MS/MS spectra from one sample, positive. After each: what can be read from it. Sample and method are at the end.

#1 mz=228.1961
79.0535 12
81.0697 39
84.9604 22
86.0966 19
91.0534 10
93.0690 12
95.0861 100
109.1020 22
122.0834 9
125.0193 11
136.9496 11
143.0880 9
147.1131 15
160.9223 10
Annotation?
Ion formula C13H26NO2+; adduct and structure open. Observed at 4.4 min.
Peak formulas, by exact mass: 79.0535 = C6H7+; 81.0697 = C6H9+; 86.0966 = C5H12N+; 91.0534 = C7H7+; 93.0690 = C7H9+; 95.0861 = C7H11+; 109.1020 = C8H13+

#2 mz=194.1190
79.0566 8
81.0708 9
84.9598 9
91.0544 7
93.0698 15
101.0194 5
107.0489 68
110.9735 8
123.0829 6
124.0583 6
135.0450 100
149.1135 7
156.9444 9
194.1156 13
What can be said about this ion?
Ion formula C11H16NO2+; adduct and structure open. Observed at 4.5 min.
Peak formulas, by exact mass: 81.0708 = C6H9+; 91.0544 = C7H7+; 93.0698 = C7H9+; 107.0489 = C7H7O+ loss of C4H9NO; 135.0450 = C8H7O2+ loss of C3H9N; 194.1156 = C11H16NO2+ precursor

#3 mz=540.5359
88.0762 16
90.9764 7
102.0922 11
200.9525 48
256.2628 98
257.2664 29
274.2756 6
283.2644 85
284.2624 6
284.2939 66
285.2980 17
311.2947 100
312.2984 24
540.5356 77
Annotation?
Ion formula C34H70NO3+; adduct and structure open. Observed at 6.9 min.
Peak formulas, by exact mass: 88.0762 = C4H10NO+; 102.0922 = C5H12NO+; 256.2628 = C16H34NO+; 274.2756 = C16H36NO2+; 283.2644 = C18H35O2+; 284.2939 = C18H38NO+; 311.2947 = C20H39O2+; 540.5356 = C34H70NO3+ precursor

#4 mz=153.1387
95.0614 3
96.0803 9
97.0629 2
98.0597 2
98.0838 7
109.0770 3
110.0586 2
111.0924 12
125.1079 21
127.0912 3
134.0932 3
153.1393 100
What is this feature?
Ion formula C9H17N2+; adduct and structure open. Observed at 7.0 min.
Peak formulas, by exact mass: 96.0803 = C6H10N+ loss of C3H7N; 109.0770 = C6H9N2+ loss of C3H8; 111.0924 = C6H11N2+ loss of C3H6; 125.1079 = C7H13N2+ loss of C2H4; 153.1393 = C9H17N2+ precursor

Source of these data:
Instrument: maXis
Run type: blank
Method: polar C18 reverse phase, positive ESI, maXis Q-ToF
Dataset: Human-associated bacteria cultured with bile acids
